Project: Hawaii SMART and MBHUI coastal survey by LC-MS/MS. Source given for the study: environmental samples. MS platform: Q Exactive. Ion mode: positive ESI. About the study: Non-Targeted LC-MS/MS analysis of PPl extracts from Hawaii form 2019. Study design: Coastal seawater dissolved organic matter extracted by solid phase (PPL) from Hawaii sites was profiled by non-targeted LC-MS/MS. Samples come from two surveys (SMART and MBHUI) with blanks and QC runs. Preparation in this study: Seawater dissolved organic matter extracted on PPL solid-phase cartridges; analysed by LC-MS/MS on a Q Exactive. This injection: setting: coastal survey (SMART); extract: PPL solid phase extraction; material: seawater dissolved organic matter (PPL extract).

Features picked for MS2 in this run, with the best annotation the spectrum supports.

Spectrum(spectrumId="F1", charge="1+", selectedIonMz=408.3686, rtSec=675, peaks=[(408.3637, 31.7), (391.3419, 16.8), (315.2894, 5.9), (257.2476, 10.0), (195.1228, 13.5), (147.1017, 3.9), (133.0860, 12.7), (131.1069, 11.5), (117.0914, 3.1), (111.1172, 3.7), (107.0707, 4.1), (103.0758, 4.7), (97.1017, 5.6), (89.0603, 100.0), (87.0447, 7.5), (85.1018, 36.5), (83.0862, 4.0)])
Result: C22H50NO5+; most likely C22H46O5 as [M+NH4]+. No structure assigned. (p = 0.99).
Assigned peaks: m/z 391.3419 C22H47O5+ (loss of NH3); m/z 315.2894 C19H39O3+ (loss of C3H11NO2); m/z 195.1228 C8H19O5+; m/z 131.1069 C7H15O2+; m/z 107.0707 C4H11O3+; m/z 103.0758 C5H11O2+; m/z 97.1017 C7H13+; m/z 87.0447 C4H7O2+; m/z 85.1018 C6H13+; m/z 83.0862 C6H11+
Candidates for C22H46O5 [M+NH4]+, with the chance of each: CCCCCCCCCCCCOCCOCCOCC(C)OCC(C)O (in silico) (5%); 2-[2-[2-(2-tetradecoxyethoxy)ethoxy]ethoxy]ethanol, CCCCCCCCCCCCCCOCCOCCOCCOCCO (5%); other (90%)

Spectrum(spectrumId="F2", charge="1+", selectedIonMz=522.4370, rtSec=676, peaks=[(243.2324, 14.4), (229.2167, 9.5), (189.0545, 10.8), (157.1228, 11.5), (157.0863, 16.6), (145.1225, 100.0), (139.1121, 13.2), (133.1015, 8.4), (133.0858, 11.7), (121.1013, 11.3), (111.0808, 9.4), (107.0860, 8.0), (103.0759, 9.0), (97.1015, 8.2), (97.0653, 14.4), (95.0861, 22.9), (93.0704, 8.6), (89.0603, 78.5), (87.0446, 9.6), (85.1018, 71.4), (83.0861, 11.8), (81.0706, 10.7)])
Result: Ion formula C28H60NO7+; adduct and structure open. This ion alone may not settle the call. (p = 0.93).
Assigned peaks: m/z 243.2324 C15H31O2+; m/z 229.2167 C14H29O2+; m/z 157.1228 C9H17O2+; m/z 157.0863 C8H13O3+; m/z 145.1225 C8H17O2+; m/z 139.1121 C9H15O+; m/z 133.1015 C10H13+; m/z 121.1013 C9H13+; m/z 111.0808 C7H11O+; m/z 107.0860 C8H11+; m/z 103.0759 C5H11O2+; m/z 97.1015 C7H13+; m/z 97.0653 C6H9O+; m/z 95.0861 C7H11+; m/z 93.0704 C7H9+; m/z 87.0446 C4H7O2+; m/z 85.1018 C6H13+; m/z 83.0861 C6H11+; m/z 81.0706 C6H9+

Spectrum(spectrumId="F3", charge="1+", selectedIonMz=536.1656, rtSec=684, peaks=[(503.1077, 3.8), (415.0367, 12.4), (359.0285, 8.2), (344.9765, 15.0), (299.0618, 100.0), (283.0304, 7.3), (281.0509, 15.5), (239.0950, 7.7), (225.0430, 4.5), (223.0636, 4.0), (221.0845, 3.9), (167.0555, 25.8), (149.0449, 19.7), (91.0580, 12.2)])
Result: No annotation.

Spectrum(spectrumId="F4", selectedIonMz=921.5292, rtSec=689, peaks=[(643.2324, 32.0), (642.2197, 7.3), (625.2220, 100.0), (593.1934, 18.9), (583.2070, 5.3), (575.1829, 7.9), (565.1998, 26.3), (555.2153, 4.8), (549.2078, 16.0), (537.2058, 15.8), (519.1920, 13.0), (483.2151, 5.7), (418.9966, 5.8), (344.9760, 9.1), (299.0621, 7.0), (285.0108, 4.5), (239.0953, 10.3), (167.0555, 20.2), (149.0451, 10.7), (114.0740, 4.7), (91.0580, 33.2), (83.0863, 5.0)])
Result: No confident match or formula.

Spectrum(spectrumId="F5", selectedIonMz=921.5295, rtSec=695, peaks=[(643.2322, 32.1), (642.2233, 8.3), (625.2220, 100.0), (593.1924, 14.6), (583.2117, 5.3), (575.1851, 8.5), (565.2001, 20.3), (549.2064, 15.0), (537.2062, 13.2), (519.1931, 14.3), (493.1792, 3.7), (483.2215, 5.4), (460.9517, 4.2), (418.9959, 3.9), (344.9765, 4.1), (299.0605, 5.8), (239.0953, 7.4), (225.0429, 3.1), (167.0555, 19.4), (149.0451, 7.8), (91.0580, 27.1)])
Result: No annotation.

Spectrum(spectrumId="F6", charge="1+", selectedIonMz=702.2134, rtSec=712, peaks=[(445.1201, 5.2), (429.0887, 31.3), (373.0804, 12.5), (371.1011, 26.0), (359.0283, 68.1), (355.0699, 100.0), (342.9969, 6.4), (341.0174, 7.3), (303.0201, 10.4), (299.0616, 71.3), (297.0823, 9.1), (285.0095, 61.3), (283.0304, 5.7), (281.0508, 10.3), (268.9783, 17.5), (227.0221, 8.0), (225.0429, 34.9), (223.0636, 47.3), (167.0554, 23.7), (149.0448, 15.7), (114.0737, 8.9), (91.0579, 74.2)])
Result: No annotation.

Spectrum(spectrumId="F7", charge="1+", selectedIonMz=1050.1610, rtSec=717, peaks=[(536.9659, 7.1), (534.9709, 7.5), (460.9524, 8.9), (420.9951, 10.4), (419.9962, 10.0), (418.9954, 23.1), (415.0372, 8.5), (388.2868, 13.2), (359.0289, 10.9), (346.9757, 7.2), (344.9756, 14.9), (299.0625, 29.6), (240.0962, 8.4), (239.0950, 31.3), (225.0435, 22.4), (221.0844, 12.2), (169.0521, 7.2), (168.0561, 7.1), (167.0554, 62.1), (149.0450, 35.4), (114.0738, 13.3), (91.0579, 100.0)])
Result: No confident match or formula.

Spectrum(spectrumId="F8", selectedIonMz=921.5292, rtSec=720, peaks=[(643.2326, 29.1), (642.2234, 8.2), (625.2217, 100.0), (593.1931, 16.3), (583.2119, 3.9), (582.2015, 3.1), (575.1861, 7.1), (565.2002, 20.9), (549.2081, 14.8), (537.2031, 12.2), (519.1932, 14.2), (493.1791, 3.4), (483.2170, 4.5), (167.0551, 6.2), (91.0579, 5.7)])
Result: Unknown.
